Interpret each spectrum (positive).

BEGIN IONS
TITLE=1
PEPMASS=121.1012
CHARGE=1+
51.023 4
53.038 10 C4H5+ (C5H8 lost)
55.054 32 C4H7+ (C5H6 lost)
65.038 3
67.054 7 C5H7+ (C4H6 lost)
77.038 22 C6H5+ (C3H8 lost)
79.054 71 C6H7+ (C3H6 lost)
80.062 3
81.070 15 C6H9+ (C3H4 lost)
91.054 100 C7H7+ (C2H6 lost)
93.045 3
93.070 64 C7H9+ (C2H4 lost)
95.049 97
103.054 14
105.045 3
105.070 21 C8H9+ (CH4 lost)
106.077 4
119.085 4
121.101 2 C9H13+ (precursor)
END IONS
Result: Composition C9H13+; not identified further. Observed at 747 s.

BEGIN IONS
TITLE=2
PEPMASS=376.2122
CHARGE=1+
67.054 2
79.054 2
81.070 100 C6H9+
95.085 7 C7H11+
137.132 37 C10H17+
163.039 15 C9H7O3+
END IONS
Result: Composition C21H30NO5+; not identified further. Observed at 752 s.

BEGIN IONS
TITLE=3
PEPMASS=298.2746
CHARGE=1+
57.070 71 C4H9+
67.054 60 C5H7+
69.070 64 C5H9+
71.085 44 C5H11+
79.054 15 C6H7+
81.070 97 C6H9+
83.085 43 C6H11+
85.101 9 C6H13+
91.054 15 C7H7+
93.070 19 C7H9+
95.085 100 C7H11+
97.101 26 C7H13+
105.070 12 C8H9+ (C10H27NO2 lost)
107.085 18 C8H11+ (C10H25NO2 lost)
109.101 47 C8H13+ (C10H23NO2 lost)
119.085 15 C9H11+ (C9H25NO2 lost)
121.101 12 C9H13+ (C9H23NO2 lost)
123.117 21 C9H15+ (C9H21NO2 lost)
133.101 22 C10H13+ (C8H23NO2 lost)
137.132 7 C10H17+ (C8H19NO2 lost)
147.117 10 C11H15+ (C7H21NO2 lost)
161.133 7 C12H17+ (C6H19NO2 lost)
END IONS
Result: Composition C18H36NO2+; not identified further. Observed at 755 s.

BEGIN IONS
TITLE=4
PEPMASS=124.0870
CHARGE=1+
63.044 6
80.049 6 C5H6N+ (CH4N2 lost)
82.065 5 C5H8N+ (CH2N2 lost)
83.060 26 C4H7N2+ (C2H3N lost)
96.044 6
124.087 100 C6H10N3+ (precursor)
END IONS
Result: Composition C6H10N3+; not identified further. Observed at 764 s.

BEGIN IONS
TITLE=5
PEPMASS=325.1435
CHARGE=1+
67.054 11 C5H7+
79.054 13 C6H7+
91.054 50 C7H7+
103.054 34 C8H7+
105.070 51 C8H9+
107.049 100 C7H7O+
115.054 30 C9H7+
116.062 12 C9H8+•
117.070 15 C9H9+
119.049 31 C8H7O+
121.065 17 C8H9O+
131.049 11 C9H7O+ (C11H14O3 lost)
133.065 45 C9H9O+ (C11H12O3 lost)
134.073 29 C9H10O+•
135.080 30 C9H11O+ (C11H10O3 lost)
147.080 13 C10H11O+ (C10H10O3 lost)
154.123 53
209.096 15 C15H13O+ (C5H8O3 lost)
223.076 11
227.071 18 C14H11O3+ (C6H10O lost)
237.092 62 C16H13O2+ (C4H8O2 lost)
282.126 17
END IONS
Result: Composition C20H21O4+; not identified further. Observed at 766 s.

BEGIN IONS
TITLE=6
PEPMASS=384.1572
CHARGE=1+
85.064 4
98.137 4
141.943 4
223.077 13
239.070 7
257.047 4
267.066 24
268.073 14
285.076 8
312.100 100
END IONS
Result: Not annotated. Observed at 768 s.

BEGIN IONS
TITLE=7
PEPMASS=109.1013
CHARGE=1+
53.039 6 C4H5+ (C4H8 lost)
53.939 4
55.054 23 C4H7+ (C4H6 lost)
65.038 10 C5H5+ (C3H8 lost)
67.054 100 C5H7+ (C3H6 lost)
69.070 6 C5H9+ (C3H4 lost)
70.942 27
71.940 4
74.998 2
79.054 22 C6H7+ (C2H6 lost)
80.062 3
81.070 23 C6H9+ (C2H4 lost)
86.006 7
88.952 18
91.054 2
106.962 2
109.101 5 C8H13+ (precursor)
END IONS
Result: Composition C8H13+; not identified further. Observed at 772 s.

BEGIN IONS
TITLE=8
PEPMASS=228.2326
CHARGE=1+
55.054 16 C4H7+ (C10H23NO lost)
55.934 8
57.070 76 C4H9+ (C10H21NO lost)
67.054 7 C5H7+ (C9H23NO lost)
69.069 13 C5H9+ (C9H21NO lost)
71.049 4 C4H7O+ (C10H23N lost)
71.085 11 C5H11+ (C9H19NO lost)
74.060 29 C3H8NO+ (C11H22 lost)
81.069 8 C6H9+ (C8H21NO lost)
83.085 6 C6H11+ (C8H19NO lost)
88.075 100 C4H10NO+ (C10H20 lost)
95.085 9 C7H11+ (C7H19NO lost)
100.075 5 C5H10NO+ (C9H20 lost)
100.956 15
101.964 11
102.091 53 C5H12NO+ (C9H18 lost)
116.107 13 C6H14NO+ (C8H16 lost)
116.951 4
118.967 9
119.975 15
130.122 5 C7H16NO+ (C7H14 lost)
228.232 28 C14H30NO+ (precursor)
END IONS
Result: [M+H]+ of C14H29NO: Tetradecanamide, CCCCCCCCCCCCCC(N)=O, or an isomer much like it. Observed at 785 s.
Chance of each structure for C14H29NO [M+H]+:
Tetradecanamide, CCCCCCCCCCCCCC(N)=O (0.90)
not listed (0.10)

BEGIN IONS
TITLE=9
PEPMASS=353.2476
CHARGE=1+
67.054 5 C5H7+
69.070 5 C5H9+
81.070 10 C6H9+
93.070 4 C7H9+
95.085 11 C7H11+
107.085 8 C8H11+
109.101 12 C8H13+
119.085 6 C9H11+
121.101 5 C9H13+
123.044 100 C7H7O2+
123.117 8 C9H15+
131.049 6 C9H7O+
133.101 4 C10H13+
135.117 5 C10H15+
137.060 8 C8H9O2+
147.117 4 C11H15+
149.060 11 C9H9O2+
149.132 5 C11H17+
154.123 23
161.133 6 C12H17+ (C12H16O2 lost)
173.060 10 C11H9O2+ (C13H24 lost)
175.075 6 C11H11O2+ (C13H22 lost)
END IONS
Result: Composition C24H33O2+; not identified further. Observed at 785 s.

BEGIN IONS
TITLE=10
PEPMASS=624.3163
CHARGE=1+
147.044 9 C9H7O2+
149.060 7 C9H9O2+
161.060 21 C10H9O2+
185.096 4 C13H13O+
193.101 4 C15H13+
197.059 6 C13H9O2+
199.075 16 C13H11O2+
201.091 4
203.107 4
221.097 12 C16H13O+
225.092 16 C15H13O2+
237.092 8
239.107 16 C16H15O2+
245.117 11 C15H17O3+
249.091 10 C17H13O2+
250.099 8
265.086 13 C17H13O3+
267.102 38 C17H15O3+
277.086 5 C18H13O3+
282.089 7
295.097 9 C18H15O4+
323.128 100 C20H19O4+
END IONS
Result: Composition C35H46NO9+; not identified further. Observed at 790 s.

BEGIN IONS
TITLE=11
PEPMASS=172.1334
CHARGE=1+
55.054 22 C4H7+ (C5H11NO2 lost)
57.033 3
57.070 2
59.049 4
65.038 2
67.054 100 C5H7+ (C4H11NO2 lost)
69.070 3
81.070 13 C6H9+ (C3H9NO2 lost)
83.085 4
91.054 4
93.070 2
95.085 6 C7H11+ (C2H7NO2 lost)
109.101 19 C8H13+ (CH5NO2 lost)
END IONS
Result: Composition C9H18NO2+; not identified further. Observed at 794 s.

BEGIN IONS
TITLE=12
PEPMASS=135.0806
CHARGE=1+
53.039 5 C4H5+ (C5H6O lost)
55.018 100 C3H3O+ (C6H8 lost)
65.039 6 C5H5+ (C4H6O lost)
67.055 12 C5H7+ (C4H4O lost)
77.039 6 C6H5+ (C3H6O lost)
79.055 100 C6H7+ (C3H4O lost)
81.034 6 C5H5O+ (C4H6 lost)
91.055 51 C7H7+ (C2H4O lost)
93.070 17 C7H9+ (C2H2O lost)
95.050 21 C6H7O+ (C3H4 lost)
105.070 7 C8H9+ (CH2O lost)
107.050 7 C7H7O+ (C2H4 lost)
107.086 7 C8H11+ (CO lost)
109.065 4
115.055 8
117.071 8 C9H9+ (H2O lost)
135.081 15 C9H11O+ (precursor)
END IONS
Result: Composition C9H11O+; not identified further. Observed at 794 s.

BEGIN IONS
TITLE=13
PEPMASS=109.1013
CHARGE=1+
53.039 6 C4H5+ (C4H8 lost)
55.054 23 C4H7+ (C4H6 lost)
65.038 12 C5H5+ (C3H8 lost)
67.054 100 C5H7+ (C3H6 lost)
69.070 5 C5H9+ (C3H4 lost)
70.942 2
79.054 20 C6H7+ (C2H6 lost)
80.062 3
81.070 23 C6H9+ (C2H4 lost)
109.101 6 C8H13+ (precursor)
END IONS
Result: Composition C8H13+; not identified further. Observed at 794 s.

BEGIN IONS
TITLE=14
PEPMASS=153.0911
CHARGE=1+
53.038 5 C4H5+ (C5H8O2 lost)
55.018 19 C3H3O+ (C6H10O lost)
55.054 39 C4H7+ (C5H6O2 lost)
57.033 10 C3H5O+ (C6H8O lost)
67.054 21 C5H7+ (C4H6O2 lost)
69.070 4 C5H9+ (C4H4O2 lost)
77.038 5 C6H5+ (C3H8O2 lost)
79.054 100 C6H7+ (C3H6O2 lost)
81.033 5 C5H5O+ (C4H8O lost)
81.070 52 C6H9+ (C3H4O2 lost)
83.049 4
83.085 5 C6H11+ (C3H2O2 lost)
91.054 33 C7H7+ (C2H6O2 lost)
93.070 29 C7H9+ (C2H4O2 lost)
95.049 12 C6H7O+ (C3H6O lost)
105.070 5 C8H9+ (CH4O2 lost)
107.085 12 C8H11+ (CH2O2 lost)
109.065 15 C7H9O+ (C2H4O lost)
111.080 14 C7H11O+ (C2H2O lost)
115.054 4
117.070 6 C9H9+ (2 H2O lost)
135.080 5 C9H11O+ (H2O lost)
END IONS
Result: Likely formula C9H12O2 ([M+H]+, ion C9H13O2+). Observed at 795 s.

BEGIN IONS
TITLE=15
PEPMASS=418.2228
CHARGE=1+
79.054 2
81.070 100 C6H9+
95.085 8 C7H11+
137.132 37 C10H17+
163.039 11 C9H7O3+
END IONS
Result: Composition C23H32NO6+; not identified further. Observed at 795 s.

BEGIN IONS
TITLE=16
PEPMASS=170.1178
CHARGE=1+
55.018 24 C3H3O+ (C6H13NO lost)
55.054 63 C4H7+ (C5H9NO2 lost)
57.033 22 C3H5O+ (C6H11NO lost)
57.070 4 C4H9+ (C5H7NO2 lost)
67.054 39 C5H7+ (C4H9NO2 lost)
69.070 8 C5H9+ (C4H7NO2 lost)
77.038 5 C6H5+ (C3H11NO2 lost)
79.054 100 C6H7+ (C3H9NO2 lost)
81.070 40 C6H9+ (C3H7NO2 lost)
83.085 8 C6H11+ (C3H5NO2 lost)
84.081 8 C5H10N+ (C4H6O2 lost)
91.054 36 C7H7+ (C2H9NO2 lost)
93.070 62 C7H9+ (C2H7NO2 lost)
95.049 11 C6H7O+ (C3H9NO lost)
105.070 4
107.085 22 C8H11+ (CH5NO2 lost)
109.065 10 C7H9O+ (C2H7NO lost)
110.096 6 C7H12N+ (C2H4O2 lost)
111.080 6 C7H11O+ (C2H5NO lost)
117.070 7 C9H9+ (2 H2O + NH3 lost)
125.096 6 C8H13O+ (CH3NO lost)
135.080 8 C9H11O+ (H2O + NH3 lost)
END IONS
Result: Composition C9H16NO2+; not identified further. Observed at 795 s.

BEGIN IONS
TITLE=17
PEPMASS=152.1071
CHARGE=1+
55.018 21 C3H3O+ (C6H11N lost)
55.054 10 C4H7+ (C5H7NO lost)
56.049 3
65.039 3
67.054 35 C5H7+ (C4H7NO lost)
77.038 7 C6H5+ (C3H9NO lost)
79.054 52 C6H7+ (C3H7NO lost)
81.070 7 C6H9+ (C3H5NO lost)
82.065 4 C5H8N+ (C4H6O lost)
88.004 4
91.054 56 C7H7+ (C2H7NO lost)
93.070 100 C7H9+ (C2H5NO lost)
95.049 20 C6H7O+ (C3H7N lost)
96.081 4
107.085 16 C8H11+ (CH3NO lost)
109.101 3
110.060 4 C6H8NO+ (C3H6 lost)
110.096 12 C7H12N+ (C2H2O lost)
115.964 4
117.070 4
124.112 4
135.080 11 C9H11O+ (NH3 lost)
END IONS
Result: Composition C9H14NO+; not identified further. Observed at 796 s.

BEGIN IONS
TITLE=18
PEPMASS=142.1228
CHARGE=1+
53.038 2
55.018 8 C3H3O+ (C5H13N lost)
55.054 100 C4H7+ (C4H9NO lost)
57.070 18 C4H9+ (C4H7NO lost)
59.930 55
69.070 4
79.054 4
81.070 3
83.085 15 C6H11+ (C2H5NO lost)
86.060 6 C4H8NO+ (C4H8 lost)
97.101 4
100.112 5 C6H14N+ (C2H2O lost)
100.957 9
118.967 7
END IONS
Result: Composition C8H16NO+; not identified further. Observed at 807 s.

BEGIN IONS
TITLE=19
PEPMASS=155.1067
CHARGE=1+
53.038 2
55.018 2
55.054 40 C4H7+ (C5H8O2 lost)
57.033 3
57.070 2
59.049 3
65.038 6 C5H5+ (C4H10O2 lost)
67.054 100 C5H7+ (C4H8O2 lost)
69.070 2
72.937 10
79.054 6 C6H7+ (C3H8O2 lost)
81.070 14 C6H9+ (C3H6O2 lost)
90.948 4
91.054 5 C7H7+ (C2H8O2 lost)
END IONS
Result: Composition C9H15O2+; not identified further. Observed at 809 s.

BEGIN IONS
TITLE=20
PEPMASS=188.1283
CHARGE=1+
53.038 2
55.018 8 C3H3O+ (C6H15NO2 lost)
55.054 100 C4H7+ (C5H11NO3 lost)
57.070 8 C4H9+ (C5H9NO3 lost)
67.054 3
69.070 8 C5H9+ (C4H9NO3 lost)
79.054 7 C6H7+ (C3H11NO3 lost)
81.070 5 C6H9+ (C3H9NO3 lost)
83.049 2
83.085 13 C6H11+ (C3H7NO3 lost)
86.060 4 C4H8NO+ (C5H10O2 lost)
97.101 10 C7H13+ (C2H5NO3 lost)
100.112 3
107.085 3
125.096 2
END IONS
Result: Composition C9H18NO3+; not identified further. Observed at 809 s.

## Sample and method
Species: Piper
Acquired on: Orbitrap ID-X
Preparation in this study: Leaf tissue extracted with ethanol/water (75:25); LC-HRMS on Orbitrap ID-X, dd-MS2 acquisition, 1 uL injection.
Extract: ethanol/water 75:25
Method: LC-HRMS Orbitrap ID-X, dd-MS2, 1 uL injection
Material: leaf
Project: Piper Plants LC-HRMS Screening
